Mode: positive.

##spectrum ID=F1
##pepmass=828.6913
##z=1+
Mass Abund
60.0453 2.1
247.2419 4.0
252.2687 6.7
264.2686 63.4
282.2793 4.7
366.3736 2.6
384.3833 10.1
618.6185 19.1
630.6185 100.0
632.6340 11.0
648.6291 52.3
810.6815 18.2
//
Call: C48H94NO9+; most likely C48H93NO9 as [M+H]+. No structure assigned. Class: Sphingolipids. Estimated probability 0.96. RT 1138 s.
Fragment ions: 252.2687: C17H34N+; 264.2686: C18H34N+; 282.2793: C18H36NO+; 384.3833: C24H50NO2+; 618.6185: C41H80NO2+; 630.6185: C42H80NO2+; 632.6340: C42H82NO2+; 648.6291: C42H82NO3+; 810.6815: C48H92NO8+ (loss of H2O)

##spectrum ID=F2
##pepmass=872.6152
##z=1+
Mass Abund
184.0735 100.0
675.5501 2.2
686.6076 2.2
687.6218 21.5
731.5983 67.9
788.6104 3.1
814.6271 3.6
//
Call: Ion formula probably C51H87NO8P+. Estimated probability 0.82. RT 1142 s.
Fragment ions: 731.5983: C49H79O4+

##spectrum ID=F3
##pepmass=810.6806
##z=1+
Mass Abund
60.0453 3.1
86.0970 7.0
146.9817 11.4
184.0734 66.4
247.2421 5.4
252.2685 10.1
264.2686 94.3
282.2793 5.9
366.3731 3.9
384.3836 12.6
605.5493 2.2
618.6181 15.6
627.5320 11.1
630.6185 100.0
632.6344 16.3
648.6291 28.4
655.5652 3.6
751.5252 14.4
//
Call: hexosylceramide; HexCer 18:1;O2/24:1; C48H91NO8; [M+H]+. Double-bond positions are not determined. Possibly an in-source product of F1. RT 1135 s.
Fragment ions: 247.2421: C18H31+; 252.2685: C17H34N+; 264.2686: C18H34N+; 282.2793: C18H36NO+; 384.3836: C24H50NO2+; 618.6181: C41H80NO2+; 630.6185: C42H80NO2+; 632.6344: C42H82NO2+; 648.6291: C42H82NO3+

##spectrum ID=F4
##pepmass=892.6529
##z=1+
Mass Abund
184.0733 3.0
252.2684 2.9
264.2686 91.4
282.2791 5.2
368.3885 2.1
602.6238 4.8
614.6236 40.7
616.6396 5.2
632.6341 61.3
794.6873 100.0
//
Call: C48H94NO11S+; most likely C48H93NO11S as [M+H]+. No structure assigned. Estimated probability 0.96. RT 1144 s.
Fragment ions: 264.2686: C18H34N+; 282.2791: C18H36NO+; 602.6238: C41H80NO+; 614.6236: C42H80NO+; 616.6396: C42H82NO+; 632.6341: C42H82NO2+; 794.6873: C48H92NO7+ (loss of H2O4S)

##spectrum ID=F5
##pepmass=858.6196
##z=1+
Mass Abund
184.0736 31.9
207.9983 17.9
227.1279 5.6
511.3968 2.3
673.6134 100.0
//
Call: [M+H]+ of PS 41:2, C47H88NO10P (rule-based lipid annotation). Only the total of carbons and double bonds is known. RT 1141 s.
Fragment ions: 227.1279: C12H19O4+; 673.6134: C44H81O4+

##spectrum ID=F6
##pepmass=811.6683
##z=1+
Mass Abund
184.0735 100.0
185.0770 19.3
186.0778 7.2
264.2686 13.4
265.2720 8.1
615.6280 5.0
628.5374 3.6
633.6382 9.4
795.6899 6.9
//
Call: Lipid: SM 42:3;O2 (C47H91N2O6P, [M+H]+). RT 1149 s.
Fragment ions: 264.2686: C18H34N+

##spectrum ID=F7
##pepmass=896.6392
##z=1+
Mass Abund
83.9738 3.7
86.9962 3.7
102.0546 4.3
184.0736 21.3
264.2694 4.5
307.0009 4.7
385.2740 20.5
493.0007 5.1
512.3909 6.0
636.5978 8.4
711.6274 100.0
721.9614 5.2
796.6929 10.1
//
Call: Level 3: PS 44:4 | C50H90NO10P | [M+H]+. Sum composition; the individual chains are not resolved. RT 1150 s.
Fragment ions: 102.0546: C4H8NO2+; 307.0009: C13H8O7P+; 385.2740: C25H37O3+; 711.6274: C47H83O4+

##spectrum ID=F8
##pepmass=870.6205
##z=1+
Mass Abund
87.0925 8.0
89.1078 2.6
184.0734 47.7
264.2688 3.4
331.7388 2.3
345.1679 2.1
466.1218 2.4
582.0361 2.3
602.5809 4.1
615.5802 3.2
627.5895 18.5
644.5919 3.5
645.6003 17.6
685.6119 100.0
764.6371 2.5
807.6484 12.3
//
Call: phosphatidylserine; PS 42:3; C48H88NO10P; [M+H]+. RT 1145 s.
Fragment ions: 627.5895: C39H79O5+; 645.6003: C39H81O6+; 685.6119: C45H81O4+

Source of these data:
Species: Mus musculus
Acquired on: Q Exactive
Sample: extract: chloroform lipid extract, 3x diluted; genotype: wild type; material: whole brain
Study: MetaboLights MTBLS378 - GNPS FDR-controlled metabolite annotation for high-resolution imaging mass spectrometry imaging MS (LC-MS assay)
Accession: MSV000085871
